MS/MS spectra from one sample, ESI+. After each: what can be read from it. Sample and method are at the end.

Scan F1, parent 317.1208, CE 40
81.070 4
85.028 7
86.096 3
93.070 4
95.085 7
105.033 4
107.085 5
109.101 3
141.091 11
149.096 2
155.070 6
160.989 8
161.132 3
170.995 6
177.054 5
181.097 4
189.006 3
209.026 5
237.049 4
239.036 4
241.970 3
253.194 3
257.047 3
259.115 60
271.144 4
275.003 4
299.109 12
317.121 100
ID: Main product ions: 259.115 C10H20NaO6+, 141.091 C8H13O2+, 95.085 C7H11+. C12H22NaO8+; most likely C12H22O8 as [M+Na]+. No structure assigned. Confidence 0.92.

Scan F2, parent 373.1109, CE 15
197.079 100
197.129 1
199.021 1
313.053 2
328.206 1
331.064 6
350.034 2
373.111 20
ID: C14H22NaO10+; most likely C14H22O10 as [M+Na]+. No structure assigned. Confidence 0.98.

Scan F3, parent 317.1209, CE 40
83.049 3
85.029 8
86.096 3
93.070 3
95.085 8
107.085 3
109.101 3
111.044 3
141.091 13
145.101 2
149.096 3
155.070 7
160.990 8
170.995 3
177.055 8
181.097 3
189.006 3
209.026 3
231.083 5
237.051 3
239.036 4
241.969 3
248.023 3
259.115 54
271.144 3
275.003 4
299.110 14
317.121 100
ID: Fragments: 299.110 C12H20NaO7+, 259.115 C10H20NaO6+. C12H22NaO8+; most likely C12H22O8 as [M+Na]+. No structure assigned. Confidence 0.93.

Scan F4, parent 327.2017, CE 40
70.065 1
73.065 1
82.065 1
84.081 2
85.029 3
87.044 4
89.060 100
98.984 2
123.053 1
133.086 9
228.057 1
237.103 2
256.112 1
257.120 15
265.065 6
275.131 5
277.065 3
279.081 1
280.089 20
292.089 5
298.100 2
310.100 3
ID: Fragment formulas: 133.086 C6H13O3+, 89.060 C4H9O2+, 87.044 C4H7O2+. [M+H]+ of C14H30O8: heptaethylene glycol, OCCOCCOCCOCCOCCOCCOCCO. Likely class: Organooxygen compounds. Confidence 1.00.
Chance of each structure for C14H30O8 [M+H]+: heptaethylene glycol, OCCOCCOCCOCCOCCOCCOCCO: 1.00; something else: 0.00

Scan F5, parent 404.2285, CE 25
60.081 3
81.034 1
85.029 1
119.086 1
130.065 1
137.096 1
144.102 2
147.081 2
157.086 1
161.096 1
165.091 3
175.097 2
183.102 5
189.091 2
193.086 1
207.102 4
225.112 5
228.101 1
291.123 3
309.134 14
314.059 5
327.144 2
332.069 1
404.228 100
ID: Assigned ions: 309.134 C16H21O6+, 225.112 C12H17O4+. C19H34NO8+; most likely C19H33NO8 as [M+H]+. No structure assigned. Confidence 0.92.

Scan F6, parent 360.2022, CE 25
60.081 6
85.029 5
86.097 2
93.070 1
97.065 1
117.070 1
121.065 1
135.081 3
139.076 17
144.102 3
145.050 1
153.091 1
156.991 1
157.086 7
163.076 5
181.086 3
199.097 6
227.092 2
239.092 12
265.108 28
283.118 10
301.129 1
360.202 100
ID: Main product ions: 283.118 C14H19O6+, 265.108 C14H17O5+, 157.086 C8H13O3+, 139.076 C8H11O2+. C17H30NO7+; most likely C17H29NO7 as [M+H]+. No structure assigned. Likely class: Fatty Acyls. Confidence 0.91.

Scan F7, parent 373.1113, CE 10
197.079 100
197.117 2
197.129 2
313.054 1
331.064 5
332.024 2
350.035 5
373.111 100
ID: Fragments: 331.064 C11H16NaO10+, 197.079 C8H14NaO4+. C14H22NaO10+; most likely C14H22O10 as [M+Na]+. No structure assigned. Confidence 0.98.

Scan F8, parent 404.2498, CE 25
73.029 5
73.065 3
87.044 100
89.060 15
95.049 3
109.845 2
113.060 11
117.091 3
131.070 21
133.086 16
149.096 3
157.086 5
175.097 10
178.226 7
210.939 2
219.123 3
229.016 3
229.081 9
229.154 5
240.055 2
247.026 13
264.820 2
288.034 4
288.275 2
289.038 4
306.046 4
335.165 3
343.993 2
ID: Composition C16H38NO10+; not identified further. Another ion of the same compound would help confirm this. Confidence 0.95.

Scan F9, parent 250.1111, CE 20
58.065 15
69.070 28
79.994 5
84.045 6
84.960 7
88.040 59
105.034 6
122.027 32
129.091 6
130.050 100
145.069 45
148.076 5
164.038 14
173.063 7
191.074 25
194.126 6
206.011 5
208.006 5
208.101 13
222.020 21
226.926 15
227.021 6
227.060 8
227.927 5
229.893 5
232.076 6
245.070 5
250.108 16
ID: C10H20NO4S+; most likely C10H19NO4S as [M+H]+. No structure assigned. Likely class: Carboxylic acids and derivatives. Confidence 0.99.

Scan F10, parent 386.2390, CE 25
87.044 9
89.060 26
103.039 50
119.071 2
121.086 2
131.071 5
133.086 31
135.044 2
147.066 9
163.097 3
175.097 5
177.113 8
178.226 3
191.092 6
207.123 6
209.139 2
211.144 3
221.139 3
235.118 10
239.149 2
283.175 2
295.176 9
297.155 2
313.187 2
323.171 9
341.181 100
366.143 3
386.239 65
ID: Fragment formulas: 341.181 C14H29O9+, 295.176 C13H27O7+, 133.086 C6H13O3+, 103.039 C4H7O3+, 89.060 C4H9O2+, 87.044 C4H7O2+. C16H36NO9+; most likely C16H32O9 as [M+NH4]+. No structure assigned. Confidence 0.96.
Chance of each structure for C16H32O9 [M+NH4]+: CCOC(=O)COCCOCCOCCOCCOCCOCCO: 0.14; something else: 0.86

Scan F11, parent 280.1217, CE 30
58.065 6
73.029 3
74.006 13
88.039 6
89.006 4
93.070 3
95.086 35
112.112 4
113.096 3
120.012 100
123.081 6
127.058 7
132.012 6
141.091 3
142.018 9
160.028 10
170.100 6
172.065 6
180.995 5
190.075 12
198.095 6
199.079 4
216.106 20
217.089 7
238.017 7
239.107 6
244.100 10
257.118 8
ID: Fragments: 120.012 C3H6NO2S+, 95.086 C7H11+. C11H22NO5S+; most likely C11H21NO5S as [M+H]+. No structure assigned. Likely class: Carboxylic acids and derivatives. Confidence 0.96.
Chance of each structure for C11H21NO5S [M+H]+: CCCCCC(O)C(SCC(N)C(=O)O)C(=O)O (in silico): 0.15; something else: 0.85

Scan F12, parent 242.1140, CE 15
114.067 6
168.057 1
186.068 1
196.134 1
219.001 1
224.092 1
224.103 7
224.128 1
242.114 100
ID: Fragment formulas: 224.103 C10H14N3O3+, 114.067 C4H8N3O+. Composition C10H16N3O4+; not identified further. Confidence 0.99.

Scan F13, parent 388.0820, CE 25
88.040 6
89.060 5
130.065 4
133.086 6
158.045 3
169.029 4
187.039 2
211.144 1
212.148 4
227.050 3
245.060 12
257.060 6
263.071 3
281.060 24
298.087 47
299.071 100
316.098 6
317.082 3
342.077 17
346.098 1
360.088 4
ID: Formula C22H13NO6 ([M+H]+), rings plus double bonds: 17. No structure assigned.

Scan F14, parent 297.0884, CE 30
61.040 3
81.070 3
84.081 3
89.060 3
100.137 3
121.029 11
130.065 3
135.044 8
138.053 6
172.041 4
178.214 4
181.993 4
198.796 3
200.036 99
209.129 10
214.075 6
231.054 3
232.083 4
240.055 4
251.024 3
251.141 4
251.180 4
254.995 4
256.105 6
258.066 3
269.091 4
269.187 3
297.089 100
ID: Fragments: 209.129 C11H17N2O2+, 200.036 C6H11NNaO3S+, 121.029 C7H5O2+. C11H18N2NaO4S+; most likely C11H18N2O4S as [M+Na]+. No structure assigned. Likely class: Carboxylic acids and derivatives. Confidence 0.94.
Chance of each structure for C11H18N2O4S [M+Na]+: CSCCC(NC=O)C(=O)N1CCCC1C(=O)O (in silico): 0.22; something else: 0.78

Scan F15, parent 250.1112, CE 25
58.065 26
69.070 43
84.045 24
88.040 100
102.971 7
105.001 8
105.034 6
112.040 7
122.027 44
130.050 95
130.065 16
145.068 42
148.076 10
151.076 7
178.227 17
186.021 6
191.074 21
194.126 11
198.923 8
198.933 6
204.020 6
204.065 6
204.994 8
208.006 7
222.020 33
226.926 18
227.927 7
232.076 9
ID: Fragment formulas: 130.050 C5H8NO3+, 122.027 C3H8NO2S+, 88.040 C3H6NO2+, 69.070 C5H9+. C10H20NO4S+; most likely C10H19NO4S as [M+H]+. No structure assigned. Likely class: Carboxylic acids and derivatives. Confidence 0.96.

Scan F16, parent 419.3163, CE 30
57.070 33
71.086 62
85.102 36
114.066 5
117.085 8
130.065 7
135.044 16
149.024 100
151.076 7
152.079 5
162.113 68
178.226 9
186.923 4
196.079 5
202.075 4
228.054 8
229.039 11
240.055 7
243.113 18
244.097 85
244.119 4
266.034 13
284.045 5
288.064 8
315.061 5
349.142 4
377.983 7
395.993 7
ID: Assigned ions: 149.024 C8H5O3+, 71.086 C5H11+. C26H43O4+; most likely C26H42O4 as [M+H]+. No structure assigned. Likely class: Benzene and substituted derivatives. Confidence 0.90.
Chance of each structure for C26H42O4 [M+H]+: Maxacalcitol, C=C1C(=CC=C2CCCC3(C)C2CCC3C(C)OCCC(C)(C)O)CC(O)CC1O: 0.24; Diisononyl phthalate, CC(C)CCCCCCOC(=O)c1ccccc1C(=O)OCCCCCCC(C)C: 0.08; Octyl decyl phthalate, CCCCCCCCCCOC(=O)c1ccccc1C(=O)OCCCCCCCC: 0.05; Bis(3,5,5-trimethylhexyl) phthalate, CC(CCOC(=O)c1ccccc1C(=O)OCCC(C)CC(C)(C)C)CC(C)(C)C: 0.03; something else: 0.60

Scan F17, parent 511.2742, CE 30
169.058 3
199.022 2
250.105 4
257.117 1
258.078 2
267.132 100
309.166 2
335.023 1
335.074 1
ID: Fragments: 267.132 C11H20N2NaO4+, 250.105 C11H17NNaO4+. Composition C22H40N4NaO8+; not identified further. Likely class: Carboxylic acids and derivatives. Confidence 0.98.

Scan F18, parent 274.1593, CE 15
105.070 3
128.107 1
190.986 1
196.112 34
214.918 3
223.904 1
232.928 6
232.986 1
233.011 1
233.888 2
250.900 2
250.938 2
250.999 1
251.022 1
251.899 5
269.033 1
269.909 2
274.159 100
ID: Main product ions: 196.112 C14H14N+, 105.070 C8H9+. C20H20N+; most likely C20H19N as [M+H]+. No structure assigned. Likely class: Benzene and substituted derivatives. Confidence 0.99.
Chance of each structure for C20H19N [M+H]+: N-phenyl-2-(1-phenylethyl)aniline, CC(c1ccccc1)c1ccccc1Nc1ccccc1: 0.40; CC(c1ccccc1)c1cccc(-c2ccccc2)c1N (in silico): 0.07; something else: 0.53

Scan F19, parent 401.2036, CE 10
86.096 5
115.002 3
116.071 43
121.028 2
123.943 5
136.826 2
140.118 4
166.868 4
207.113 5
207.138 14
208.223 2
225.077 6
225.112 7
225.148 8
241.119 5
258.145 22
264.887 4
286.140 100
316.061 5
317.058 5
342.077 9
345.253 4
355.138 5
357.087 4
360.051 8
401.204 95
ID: Peaks explained: 286.140 C12H20N3O5+, 258.145 C11H20N3O4+, 207.138 C13H19O2+, 116.071 C5H10NO2+. C17H29N4O7+; most likely C17H28N4O7 as [M+H]+. No structure assigned. Confidence 0.94.

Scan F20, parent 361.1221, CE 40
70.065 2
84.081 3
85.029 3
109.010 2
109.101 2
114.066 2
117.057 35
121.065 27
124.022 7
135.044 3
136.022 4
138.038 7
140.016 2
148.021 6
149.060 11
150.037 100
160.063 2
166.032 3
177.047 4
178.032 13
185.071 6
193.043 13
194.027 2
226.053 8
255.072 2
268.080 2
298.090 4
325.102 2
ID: C18H21N2O4S+; most likely C18H20N2O4S as [M+H]+. No structure assigned. Likely class: Benzothiazepines. Confidence 0.92.

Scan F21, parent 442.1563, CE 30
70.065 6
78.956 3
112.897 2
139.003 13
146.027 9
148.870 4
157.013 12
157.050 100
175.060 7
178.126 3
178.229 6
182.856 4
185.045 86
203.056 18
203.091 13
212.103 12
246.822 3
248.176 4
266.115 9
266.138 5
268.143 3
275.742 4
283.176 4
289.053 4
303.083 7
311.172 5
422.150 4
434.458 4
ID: Peaks explained: 203.056 C8H11O6+, 185.045 C8H9O5+, 157.050 C7H9O4+. C16H28NO13+; most likely C16H24O13 as [M+NH4]+. No structure assigned. Confidence 0.94.

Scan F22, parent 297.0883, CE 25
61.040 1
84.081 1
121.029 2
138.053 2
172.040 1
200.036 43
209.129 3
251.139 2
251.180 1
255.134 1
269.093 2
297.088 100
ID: Assigned ions: 209.129 C11H17N2O2+, 200.036 C6H11NNaO3S+, 138.053 C5H9NNaO2+. C11H18N2NaO4S+; most likely C11H18N2O4S as [M+Na]+. No structure assigned. Likely class: Carboxylic acids and derivatives. Confidence 0.99.
Chance of each structure for C11H18N2O4S [M+Na]+: CSCCC(NC=O)C(=O)N1CCCC1C(=O)O (in silico): 0.22; something else: 0.78

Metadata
Species named by the depositors: Homo sapiens
Data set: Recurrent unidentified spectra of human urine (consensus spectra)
